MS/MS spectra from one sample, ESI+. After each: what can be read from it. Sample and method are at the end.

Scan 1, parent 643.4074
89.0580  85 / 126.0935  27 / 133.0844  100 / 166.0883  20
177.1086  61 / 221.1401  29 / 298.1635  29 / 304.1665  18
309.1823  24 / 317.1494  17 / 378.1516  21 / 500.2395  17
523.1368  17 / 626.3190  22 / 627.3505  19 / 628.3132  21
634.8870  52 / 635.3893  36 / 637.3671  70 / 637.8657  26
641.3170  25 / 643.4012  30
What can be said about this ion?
Not annotated. Retention 229 s.

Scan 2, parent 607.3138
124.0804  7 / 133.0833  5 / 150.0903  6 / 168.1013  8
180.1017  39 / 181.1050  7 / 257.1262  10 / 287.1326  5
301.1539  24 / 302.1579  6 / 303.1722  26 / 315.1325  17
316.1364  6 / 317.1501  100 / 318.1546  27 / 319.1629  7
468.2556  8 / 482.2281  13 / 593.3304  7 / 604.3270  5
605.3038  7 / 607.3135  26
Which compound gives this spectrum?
Likely formula C33H42N4O7 ([M+H]+, ion C33H43N4O7+). Retention 242 s.
Peaks: 150.0903 C9H12NO+; 168.1013 C9H14NO2+; 180.1017 C10H14NO2+; 301.1539 C17H21N2O3+; 303.1722 C22H23O+; 315.1325 C17H19N2O4+; 317.1501 C20H19N3O+•; 319.1629 C17H23N2O4+; 607.3135 C33H43N4O7+ (precursor)
Ranked candidates for C33H42N4O7 [M+H]+: C=CC1=C(C)C(Cc2[nH]c(Cc3[nH]c(C=C4NC(=O)C(C)C4CC)c(C)c3CCC(=O)O)c(CC(O)C(=O)O)c2C)NC1=O 8%; C=CC1=C(C)C(Cc2[nH]c(Cc3[nH]c(C=C4NC(=O)C(C)C4CCO)c(C)c3CCC(=O)O)c(CCC(=O)O)c2C)NC1=O 4%; C=CC1=C(C)C(Cc2[nH]c(Cc3[nH]c(C=C4NC(=O)C(C)C4C(C)O)c(C)c3CCC(=O)O)c(CCC(=O)O)c2C)NC1=O 4%; CC=C1C(=O)NC(Cc2[nH]c(Cc3[nH]c(C=C4NC(=O)C(C)C4CC)c(C)c3CCC(=O)O)c(CCC(=O)O)c2C)C1=CO 3%; something else 81%

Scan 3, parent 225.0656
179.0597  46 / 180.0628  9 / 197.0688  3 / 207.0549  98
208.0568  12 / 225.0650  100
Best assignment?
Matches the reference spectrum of phenazine-1-carboxylic acid. Formula C13H8N2O2, ion [M+H]+, structure O=C(O)c1cccc2nc3ccccc3nc12. Retention 247 s.
Peaks: 179.0597 C12H7N2+; 207.0549 C13H7N2O+; 225.0650 C13H9N2O2+ (precursor)

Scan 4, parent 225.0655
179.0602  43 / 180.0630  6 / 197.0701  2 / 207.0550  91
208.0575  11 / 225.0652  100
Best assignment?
Best structure, with high confidence: phenazine-1-carboxylic acid, O=C(O)c1cccc2nc3ccccc3nc12 (C13H8N2O2, [M+H]+). Retention 248 s.
Peaks: 179.0602 C12H7N2+; 207.0550 C13H7N2O+; 225.0652 C13H9N2O2+ (precursor)
Ranked candidates for C13H8N2O2 [M+H]+: phenazine-1-carboxylic acid, O=C(O)c1cccc2nc3ccccc3nc12 95%; something else 5%

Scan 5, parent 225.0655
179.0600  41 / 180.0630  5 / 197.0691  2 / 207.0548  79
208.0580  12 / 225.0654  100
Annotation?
Best structure, with high confidence: phenazine-1-carboxylic acid, O=C(O)c1cccc2nc3ccccc3nc12 (C13H8N2O2, [M+H]+). Class: Diazanaphthalenes. Retention 250 s.
Peaks: 179.0600 C12H7N2+; 207.0548 C13H7N2O+; 225.0654 C13H9N2O2+ (precursor)
Ranked candidates for C13H8N2O2 [M+H]+: phenazine-1-carboxylic acid, O=C(O)c1cccc2nc3ccccc3nc12 95%; something else 5%

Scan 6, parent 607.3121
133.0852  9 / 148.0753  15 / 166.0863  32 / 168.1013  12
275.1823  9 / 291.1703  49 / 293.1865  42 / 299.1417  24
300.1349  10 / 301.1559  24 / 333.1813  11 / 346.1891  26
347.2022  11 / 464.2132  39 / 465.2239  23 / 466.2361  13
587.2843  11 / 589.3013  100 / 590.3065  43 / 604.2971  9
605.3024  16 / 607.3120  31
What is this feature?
Likely formula C33H42N4O7 ([M+H]+, ion C33H43N4O7+). Class: Tetrapyrroles and derivatives. Retention 262 s.
Peaks: 148.0753 C9H10NO+; 166.0863 C9H12NO2+; 168.1013 C9H14NO2+; 293.1865 C19H23N3+•; 299.1417 C22H19O+; 301.1559 C20H19N3+•; 333.1813 C21H23N3O+•; 346.1891 C22H24N3O+; 466.2361 C31H32NO3+; 589.3013 C33H41N4O6+; 607.3120 C33H43N4O7+ (precursor)

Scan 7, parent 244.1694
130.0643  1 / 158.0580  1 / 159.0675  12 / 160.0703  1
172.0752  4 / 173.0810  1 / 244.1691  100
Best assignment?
Best structure, with high confidence: HHQ, CCCCCCCc1cc(=O)c2ccccc2[nH]1 (C16H21NO, [M+H]+). Retention 286 s.
Peaks: 130.0643 C9H8N+; 159.0675 C10H9NO+•; 172.0752 C11H10NO+ (*CCc1cc(=O)c2ccccc2[nH]1); 244.1691 C16H22NO+ (precursor)
Ranked candidates for C16H21NO [M+H]+: HHQ, CCCCCCCc1cc(=O)c2ccccc2[nH]1 100%; something else 0%

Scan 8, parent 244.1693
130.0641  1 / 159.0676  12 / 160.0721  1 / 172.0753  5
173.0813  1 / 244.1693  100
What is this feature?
Best structure, with high confidence: HHQ, CCCCCCCc1cc(=O)c2ccccc2[nH]1 (C16H21NO, [M+H]+). Retention 287 s.
Peaks: 130.0641 C9H8N+; 159.0676 C10H9NO+•; 172.0753 C11H10NO+ (*CCc1cc(=O)c2ccccc2[nH]1); 244.1693 C16H22NO+ (precursor)
Ranked candidates for C16H21NO [M+H]+: HHQ, CCCCCCCc1cc(=O)c2ccccc2[nH]1 100%; something else 0%

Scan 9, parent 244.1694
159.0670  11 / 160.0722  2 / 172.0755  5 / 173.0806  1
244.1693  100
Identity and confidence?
Best structure, with high confidence: HHQ, CCCCCCCc1cc(=O)c2ccccc2[nH]1 (C16H21NO, [M+H]+). Retention 289 s.
Peaks: 159.0670 C10H9NO+•; 172.0755 C11H10NO+ (*CCc1cc(=O)c2ccccc2[nH]1); 244.1693 C16H22NO+ (precursor)
Ranked candidates for C16H21NO [M+H]+: HHQ, CCCCCCCc1cc(=O)c2ccccc2[nH]1 100%; something else 0%

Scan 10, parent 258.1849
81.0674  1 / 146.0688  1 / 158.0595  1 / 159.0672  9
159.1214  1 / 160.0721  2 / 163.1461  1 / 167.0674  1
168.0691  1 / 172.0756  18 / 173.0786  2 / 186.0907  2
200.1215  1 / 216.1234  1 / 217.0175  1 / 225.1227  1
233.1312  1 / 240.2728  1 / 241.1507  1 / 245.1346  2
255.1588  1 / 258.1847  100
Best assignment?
Likely formula C17H23NO ([M+H]+, ion C17H24NO+). Retention 304 s.
Peaks: 158.0595 C10H8NO+; 159.0672 C10H9NO+•; 172.0756 C11H10NO+; 186.0907 C12H12NO+; 258.1847 C17H24NO+ (precursor)
Ranked candidates for C17H23NO [M+H]+: 2-n-octyl-4-hydroxyquinoline, CCCCCCCCc1cc(=O)c2ccccc2[nH]1 30%; 2-(5-methylheptyl)-1H-quinolin-4-one, CCC(C)CCCCc1cc(=O)c2ccccc2[nH]1 15%; 2-(6-methylheptyl)-1H-quinolin-4-one, CC(C)CCCCCc1cc(=O)c2ccccc2[nH]1 5%; 2-(4-methylheptyl)-1H-quinolin-4-one, CCCC(C)CCCc1cc(=O)c2ccccc2[nH]1 3%; something else 47%

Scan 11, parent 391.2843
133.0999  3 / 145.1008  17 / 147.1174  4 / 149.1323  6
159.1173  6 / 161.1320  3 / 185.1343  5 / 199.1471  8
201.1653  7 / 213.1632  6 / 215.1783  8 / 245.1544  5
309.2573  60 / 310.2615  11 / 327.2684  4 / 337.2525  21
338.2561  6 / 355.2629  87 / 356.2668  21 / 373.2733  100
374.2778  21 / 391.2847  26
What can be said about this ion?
[M+H]+ of 12-Ketolithocholic acid (C24H38O4); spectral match. CC(CCC(=O)O)C1CCC2C3CCC4CC(O)CCC4(C)C3CC(=O)C12C. Retention 312 s.
Peaks: 145.1008 C11H13+; 149.1323 C11H17+; 161.1320 C12H17+; 199.1471 C15H19+; 213.1632 C16H21+; 215.1783 C16H23+; 309.2573 C23H33+; 373.2733 C24H37O3+; 391.2847 C24H39O4+ (precursor)

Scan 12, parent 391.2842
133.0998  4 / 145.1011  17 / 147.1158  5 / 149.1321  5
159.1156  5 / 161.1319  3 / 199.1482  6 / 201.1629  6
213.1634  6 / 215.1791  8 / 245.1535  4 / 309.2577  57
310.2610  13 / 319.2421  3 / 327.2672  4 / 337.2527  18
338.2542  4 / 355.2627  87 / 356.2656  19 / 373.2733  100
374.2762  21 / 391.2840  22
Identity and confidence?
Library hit: 12-Ketolithocholic acid; C24H38O4; [M+H]+; CC(CCC(=O)O)C1CCC2C3CCC4CC(O)CCC4(C)C3CC(=O)C12C. Retention 313 s.
Peaks: 145.1011 C11H13+; 149.1321 C11H17+; 161.1319 C12H17+; 199.1482 C15H19+; 201.1629 C15H21+; 213.1634 C16H21+; 215.1791 C16H23+; 245.1535 C16H21O2+; 327.2672 C23H35O+; 355.2627 C24H35O2+; 373.2733 C24H37O3+; 391.2840 C24H39O4+ (precursor)

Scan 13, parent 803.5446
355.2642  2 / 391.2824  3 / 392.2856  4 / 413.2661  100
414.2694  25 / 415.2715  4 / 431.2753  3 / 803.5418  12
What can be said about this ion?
The ion is C48H76NaO8+. Retention 313 s.
Peaks: 413.2661 C26H37O4+; 803.5418 C48H76NaO8+ (precursor)

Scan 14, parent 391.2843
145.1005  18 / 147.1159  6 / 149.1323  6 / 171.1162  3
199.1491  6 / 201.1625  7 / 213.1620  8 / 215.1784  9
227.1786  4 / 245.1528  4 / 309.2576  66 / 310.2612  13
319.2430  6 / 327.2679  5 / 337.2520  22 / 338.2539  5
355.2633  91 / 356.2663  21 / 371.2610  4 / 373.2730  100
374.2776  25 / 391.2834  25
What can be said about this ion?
12-Ketolithocholic acid, C24H38O4, [M+H]+, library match (level 2). SMILES CC(CCC(=O)O)C1CCC2C3CCC4CC(O)CCC4(C)C3CC(=O)C12C. Retention 314 s.
Peaks: 145.1005 C11H13+; 149.1323 C11H17+; 201.1625 C15H21+; 213.1620 C16H21+; 215.1784 C16H23+; 227.1786 C17H23+; 245.1528 C16H21O2+; 327.2679 C23H35O+; 337.2520 C24H33O+; 373.2730 C24H37O3+; 391.2834 C24H39O4+ (precursor)

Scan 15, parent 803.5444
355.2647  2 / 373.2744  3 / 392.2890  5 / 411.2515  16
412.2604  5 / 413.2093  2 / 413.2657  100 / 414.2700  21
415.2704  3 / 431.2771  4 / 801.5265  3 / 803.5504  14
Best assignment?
The ion is C48H76NaO8+. Class: Steroids and steroid derivatives. Retention 314 s.
Peaks: 411.2515 C26H35O4+; 431.2771 C26H39O5+

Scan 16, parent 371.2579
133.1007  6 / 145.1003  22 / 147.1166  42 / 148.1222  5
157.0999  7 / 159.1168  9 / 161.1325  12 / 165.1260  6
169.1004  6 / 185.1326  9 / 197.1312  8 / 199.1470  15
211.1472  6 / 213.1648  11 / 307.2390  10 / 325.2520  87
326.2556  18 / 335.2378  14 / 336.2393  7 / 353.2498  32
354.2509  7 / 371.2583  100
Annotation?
The ion is C24H35O3+. May be an in-source fragment. Retention 315 s.
Peaks: 133.1007 C10H13+; 145.1003 C11H13+; 147.1166 C11H15+; 157.0999 C12H13+; 159.1168 C12H15+; 161.1325 C12H17+; 165.1260 C11H17O+; 169.1004 C13H13+; 185.1326 C14H17+; 197.1312 C15H17+; 199.1470 C15H19+; 211.1472 C16H19+; 325.2520 C23H33O+; 371.2583 C24H35O3+ (precursor)

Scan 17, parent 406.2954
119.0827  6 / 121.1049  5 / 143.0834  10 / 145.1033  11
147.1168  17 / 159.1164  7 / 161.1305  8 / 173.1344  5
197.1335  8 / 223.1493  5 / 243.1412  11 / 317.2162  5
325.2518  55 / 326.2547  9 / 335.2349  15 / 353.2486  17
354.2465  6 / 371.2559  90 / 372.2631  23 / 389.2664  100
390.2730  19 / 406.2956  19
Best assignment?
Likely formula C24H36O4 ([M+NH4]+, ion C24H40NO4+). Retention 318 s.
Peaks: 147.1168 C11H15+; 159.1164 C12H15+; 325.2518 C23H33O+; 335.2349 C24H31O+; 371.2559 C24H35O3+; 372.2631 C24H36O3+•; 389.2664 C24H37O4+; 406.2956 C24H40NO4+ (precursor)
Ranked candidates for C24H36O4 [M+NH4]+: 3,12-Diketocholanic acid, CC(CCC(=O)O)C1CCC2C3CCC4CC(=O)CCC4(C)C3CC(=O)C12C 40%; 3,7-Diketocholanic acid, CC(CCC(=O)O)C1CCC2C3C(=O)CC4CC(=O)CCC4(C)C3CCC12C 3%; something else 57%

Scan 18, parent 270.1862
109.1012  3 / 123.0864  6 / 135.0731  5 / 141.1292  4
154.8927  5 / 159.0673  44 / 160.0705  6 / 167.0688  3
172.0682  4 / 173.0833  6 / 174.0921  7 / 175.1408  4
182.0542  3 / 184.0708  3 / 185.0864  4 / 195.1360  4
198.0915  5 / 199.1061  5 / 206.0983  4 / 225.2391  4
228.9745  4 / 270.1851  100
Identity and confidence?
Unknown. Retention 324 s.

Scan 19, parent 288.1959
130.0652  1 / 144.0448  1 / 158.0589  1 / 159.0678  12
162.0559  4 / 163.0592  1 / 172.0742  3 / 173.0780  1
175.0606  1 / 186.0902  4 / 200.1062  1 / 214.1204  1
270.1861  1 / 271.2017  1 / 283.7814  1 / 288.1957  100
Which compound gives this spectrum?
The ion is C18H26NO2+. Class: Quinolines and derivatives. Retention 331 s.
Peaks: 130.0652 C9H8N+; 144.0448 C9H6NO+; 158.0589 C10H8NO+; 159.0678 C10H9NO+•; 172.0742 C11H10NO+; 186.0902 C12H12NO+; 200.1062 C13H14NO+; 288.1957 C18H26NO2+ (precursor)

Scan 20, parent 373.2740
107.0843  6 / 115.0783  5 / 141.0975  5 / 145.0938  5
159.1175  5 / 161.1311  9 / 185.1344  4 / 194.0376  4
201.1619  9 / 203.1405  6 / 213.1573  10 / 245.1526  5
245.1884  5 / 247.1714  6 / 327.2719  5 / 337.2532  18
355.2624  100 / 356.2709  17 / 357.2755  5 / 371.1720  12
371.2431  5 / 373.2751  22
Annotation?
The ion is C24H37O3+. Class: Steroids and steroid derivatives. Retention 333 s.
Peaks: 107.0843 C8H11+; 161.1311 C12H17+; 245.1526 C16H21O2+; 245.1884 C17H25O+; 355.2624 C24H35O2+; 373.2751 C24H37O3+ (precursor)

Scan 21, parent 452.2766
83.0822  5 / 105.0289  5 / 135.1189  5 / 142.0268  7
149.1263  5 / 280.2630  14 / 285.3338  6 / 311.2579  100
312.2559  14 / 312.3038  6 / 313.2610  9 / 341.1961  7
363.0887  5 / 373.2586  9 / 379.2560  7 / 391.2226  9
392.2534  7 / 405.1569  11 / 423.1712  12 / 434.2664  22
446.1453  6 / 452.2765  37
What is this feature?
Lipid: LPE 16:1 (C21H42NO7P, [M+H]+). Retention 334 s.
Peaks: 280.2630 C18H34NO+; 391.2226 C19H36O6P+; 392.2534 C19H39NO5P+; 452.2765 C21H43NO7P+ (precursor)

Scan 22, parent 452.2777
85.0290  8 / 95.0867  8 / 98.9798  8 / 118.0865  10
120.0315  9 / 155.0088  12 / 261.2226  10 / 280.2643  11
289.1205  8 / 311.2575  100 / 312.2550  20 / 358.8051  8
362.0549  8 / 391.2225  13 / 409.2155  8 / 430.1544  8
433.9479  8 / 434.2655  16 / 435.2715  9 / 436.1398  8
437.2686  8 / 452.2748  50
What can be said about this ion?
LPE 16:1, C21H42NO7P, [M+H]+; lysophosphatidylethanolamine by its class-specific fragments. Retention 334 s.
Peaks: 85.0290 C4H5O2+; 118.0865 C5H12NO2+; 155.0088 C3H8O5P+; 311.2575 C19H35O3+; 391.2225 C19H36O6P+; 434.2655 C21H41NO6P+; 452.2748 C21H43NO7P+ (precursor)

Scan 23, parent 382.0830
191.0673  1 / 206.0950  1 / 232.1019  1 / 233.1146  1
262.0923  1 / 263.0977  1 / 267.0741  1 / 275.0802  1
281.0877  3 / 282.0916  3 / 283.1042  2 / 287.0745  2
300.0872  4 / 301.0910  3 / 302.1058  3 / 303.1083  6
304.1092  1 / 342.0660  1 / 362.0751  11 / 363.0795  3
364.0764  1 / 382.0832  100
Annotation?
Neutral formula C17H14F3N3O2S ([M+H]+); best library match celecoxib, SMILES Cc1ccc(-c2cc(C(F)(F)F)nn2-c2ccc(S(N)(=O)=O)cc2)cc1. Retention 335 s.
Peaks: 263.0977 C14H13F2N2O+; 267.0741 C13H13F2N2S+; 282.0916 C17H13FNO2+; 283.1042 C14H14F3N2O+; 287.0745 C16H11F2NO2+•; 303.1083 C17H14F3N2+ (*c1ccc(-n2nc(C(F)(F)F)cc2-c2ccc(C)cc2)cc1); 362.0751 C17H14F2N3O2S+; 382.0832 C17H15F3N3O2S+ (precursor)

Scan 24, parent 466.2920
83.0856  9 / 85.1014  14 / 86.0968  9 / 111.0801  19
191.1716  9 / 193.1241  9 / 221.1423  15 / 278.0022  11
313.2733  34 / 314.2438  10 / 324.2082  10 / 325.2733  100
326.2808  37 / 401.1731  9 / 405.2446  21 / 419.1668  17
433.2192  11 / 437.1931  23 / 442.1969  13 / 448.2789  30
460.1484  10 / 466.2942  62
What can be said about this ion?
Lipid: LPE 17:1 (C22H44NO7P, [M+H]+). Retention 349 s.
Peaks: 83.0856 C6H11+; 85.1014 C6H13+; 111.0801 C7H11O+; 313.2733 C19H37O3+; 325.2733 C20H37O3+; 448.2789 C22H43NO6P+; 466.2942 C22H45NO7P+ (precursor)

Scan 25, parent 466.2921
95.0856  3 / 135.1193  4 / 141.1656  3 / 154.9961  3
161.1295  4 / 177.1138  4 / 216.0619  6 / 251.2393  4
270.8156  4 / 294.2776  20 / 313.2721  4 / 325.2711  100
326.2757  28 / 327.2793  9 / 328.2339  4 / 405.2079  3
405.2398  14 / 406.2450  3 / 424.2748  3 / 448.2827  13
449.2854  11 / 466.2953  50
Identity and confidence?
Level 3: LPE 17:1 | C22H44NO7P | [M+H]+. Retention 350 s.
Peaks: 216.0619 C5H15NO6P+; 294.2776 C19H36NO+; 466.2953 C22H45NO7P+ (precursor)

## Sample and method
Source: Homo sapiens
Acquired on: maXis
Preparation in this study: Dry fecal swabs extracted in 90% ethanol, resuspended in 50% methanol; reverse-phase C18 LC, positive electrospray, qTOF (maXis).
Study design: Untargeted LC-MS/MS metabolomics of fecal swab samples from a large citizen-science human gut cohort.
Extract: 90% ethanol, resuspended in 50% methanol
Material: feces
Clinical group: unhealthy (not otherwise specified)
Data set: AmericanGut3K dataset
Tags: Fecal
Repository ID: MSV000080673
